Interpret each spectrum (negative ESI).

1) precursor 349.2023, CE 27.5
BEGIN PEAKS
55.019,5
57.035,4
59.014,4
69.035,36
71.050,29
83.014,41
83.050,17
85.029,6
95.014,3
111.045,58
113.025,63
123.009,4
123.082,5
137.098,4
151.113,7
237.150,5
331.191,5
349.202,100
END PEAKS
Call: Composition C20H29O5-; not identified further. Estimated probability 1.00.
Fragment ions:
- 55.019 = C3H3O-
- 57.035 = C3H5O-
- 59.014 = C2H3O2-
- 69.035 = C4H5O-
- 71.050 = C4H7O-
- 83.014 = C4H3O2-
- 83.050 = C5H7O-
- 85.029 = C4H5O2-
- 95.014 = C5H3O2-
- 111.045 = C6H7O2-
- 113.025 = C5H5O3-
- 123.082 = C8H11O-
- 137.098 = C9H13O-
- 151.113 = C10H15O-
- 237.150 = C14H21O3-
- 349.202 = precursor

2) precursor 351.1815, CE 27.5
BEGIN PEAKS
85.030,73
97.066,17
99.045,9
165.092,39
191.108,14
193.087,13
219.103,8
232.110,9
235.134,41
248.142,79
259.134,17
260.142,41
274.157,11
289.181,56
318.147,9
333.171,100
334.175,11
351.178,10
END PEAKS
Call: Likely formula C19H28O6 ([M-H]-, ion C19H27O6-). Estimated probability 0.98.
Fragment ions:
- 85.030 = C4H5O2-
- 97.066 = C6H9O-
- 99.045 = C5H7O2-
- 165.092 = C10H13O2-
- 191.108 = C12H15O2-
- 193.087 = C11H13O3-
- 219.103 = C13H15O3-
- 235.134 = C14H19O3-
- 248.142 = C15H20O3-•
- 259.134 = C16H19O3- (loss of C3H8O3)
- 260.142 = C16H20O3-•
- 289.181 = C18H25O3- (loss of CH2O3)
- 333.171 = C19H25O5- (loss of H2O)
- 351.178 = precursor

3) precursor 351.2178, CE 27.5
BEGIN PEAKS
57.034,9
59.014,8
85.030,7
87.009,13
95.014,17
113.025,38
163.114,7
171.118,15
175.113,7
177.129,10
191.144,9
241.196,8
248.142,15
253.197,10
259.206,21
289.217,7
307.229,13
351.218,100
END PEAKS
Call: Likely formula C20H32O5 ([M-H]-, ion C20H31O5-). Estimated probability 0.98.
Fragment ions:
- 57.034 = C3H5O-
- 59.014 = C2H3O2-
- 85.030 = C4H5O2-
- 87.009 = C3H3O3-
- 95.014 = C5H3O2-
- 113.025 = C5H5O3-
- 163.114 = C11H15O-
- 171.118 = C13H15-
- 175.113 = C12H15O-
- 177.129 = C12H17O-
- 191.144 = C13H19O-
- 241.196 = C18H25-
- 248.142 = C15H20O3-•
- 253.197 = C19H25- (loss of CH6O5)
- 259.206 = C18H27O- (loss of C2H4O4)
- 289.217 = C19H29O2- (loss of CH2O3)
- 307.229 = C19H31O3- (loss of CO2)
- 351.218 = precursor

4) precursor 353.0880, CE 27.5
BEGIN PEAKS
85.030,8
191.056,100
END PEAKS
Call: Neutral formula C16H18O9 ([M-H]-); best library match Chlorogenic Acid, SMILES O=C(C=Cc1ccc(O)c(O)c1)OC1CC(O)(C(=O)O)CC(O)C1O. The spectrum does not separate it from 1-Caffeoylquinic acid (O=C(C=Cc1ccc(O)c(O)c1)OC1(C(=O)O)CC(O)C(O)C(O)C1). (Organic oxygen compounds > Organooxygen compounds).
Fragment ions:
- 85.030 = C4H5O2-
- 191.056 = C7H11O6-

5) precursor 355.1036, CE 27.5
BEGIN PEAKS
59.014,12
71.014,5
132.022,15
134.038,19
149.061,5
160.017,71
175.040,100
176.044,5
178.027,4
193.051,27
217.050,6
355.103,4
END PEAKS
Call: Likely formula C16H20O9 ([M-H]-, ion C16H19O9-). Likely class: Cinnamic acids and derivatives. Estimated probability 1.00.
Fragment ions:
- 59.014 = C2H3O2-
- 71.014 = C3H3O2-
- 134.038 = C8H6O2-•
- 149.061 = C9H9O2-
- 175.040 = C10H7O3-
- 193.051 = C10H9O4-
- 217.050 = C12H9O4-
- 355.103 = precursor
Structure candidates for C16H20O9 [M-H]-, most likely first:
- COc1cc(C=CC(=O)OC2C(O)OC(CO)C(O)C2O)ccc1O 0.47
- HY-N2723, COc1cc(C=CC(=O)OCC2OC(O)C(O)C(O)C2O)ccc1O 0.04
- Feruloyl Hexoside, COc1cc(C=CC(=O)OC2OC(CO)C(O)C(O)C2O)ccc1O 0.04
- other 0.45

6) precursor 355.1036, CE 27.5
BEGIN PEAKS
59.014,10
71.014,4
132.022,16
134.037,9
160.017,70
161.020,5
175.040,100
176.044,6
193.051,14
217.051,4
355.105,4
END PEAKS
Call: Likely formula C16H20O9 ([M-H]-, ion C16H19O9-). Likely class: Cinnamic acids and derivatives. Estimated probability 1.00.
Fragment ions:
- 59.014 = C2H3O2-
- 71.014 = C3H3O2-
- 175.040 = C10H7O3-
- 193.051 = C10H9O4-
- 217.051 = C12H9O4-
- 355.105 = precursor
Structure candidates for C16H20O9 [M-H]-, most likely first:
- COc1cc(C=CC(=O)OC2C(O)OC(CO)C(O)C2O)ccc1O 0.47
- HY-N2723, COc1cc(C=CC(=O)OCC2OC(O)C(O)C(O)C2O)ccc1O 0.04
- Feruloyl Hexoside, COc1cc(C=CC(=O)OC2OC(CO)C(O)C(O)C2O)ccc1O 0.04
- other 0.45

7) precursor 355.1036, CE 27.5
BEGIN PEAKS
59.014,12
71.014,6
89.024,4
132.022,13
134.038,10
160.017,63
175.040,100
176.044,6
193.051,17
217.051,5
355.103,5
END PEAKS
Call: Likely formula C16H20O9 ([M-H]-, ion C16H19O9-). Likely class: Cinnamic acids and derivatives. Estimated probability 1.00.
Fragment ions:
- 59.014 = C2H3O2-
- 71.014 = C3H3O2-
- 89.024 = C3H5O3-
- 134.038 = C8H6O2-•
- 175.040 = C10H7O3-
- 193.051 = C10H9O4-
- 217.051 = C12H9O4-
- 355.103 = precursor
Structure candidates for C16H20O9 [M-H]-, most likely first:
- COc1cc(C=CC(=O)OC2C(O)OC(CO)C(O)C2O)ccc1O 0.47
- HY-N2723, COc1cc(C=CC(=O)OCC2OC(O)C(O)C(O)C2O)ccc1O 0.04
- Feruloyl Hexoside, COc1cc(C=CC(=O)OC2OC(CO)C(O)C(O)C2O)ccc1O 0.04
- other 0.45

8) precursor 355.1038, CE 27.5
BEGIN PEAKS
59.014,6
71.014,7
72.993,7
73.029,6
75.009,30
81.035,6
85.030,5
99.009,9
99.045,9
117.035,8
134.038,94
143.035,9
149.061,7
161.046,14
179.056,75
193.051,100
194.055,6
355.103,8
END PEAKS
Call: Formula only (level 4): C16H20O9, [M-H]-.
Fragment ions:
- 59.014 = C2H3O2-
- 71.014 = C3H3O2-
- 72.993 = C2HO3-
- 73.029 = C3H5O2-
- 75.009 = C2H3O3-
- 81.035 = C5H5O-
- 85.030 = C4H5O2-
- 99.009 = C4H3O3-
- 99.045 = C5H7O2-
- 117.035 = C8H5O-
- 134.038 = C8H6O2-•
- 143.035 = C6H7O4-
- 149.061 = C9H9O2-
- 161.046 = C6H9O5-
- 179.056 = C6H11O6-
- 193.051 = C10H9O4-
- 355.103 = precursor

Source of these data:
Species named by the depositors: Leonurus japonicus
Acquired on: Q Exactive
Project: Reference metabolome of Leonurus japonicus, several tissues, redundant spectra removed
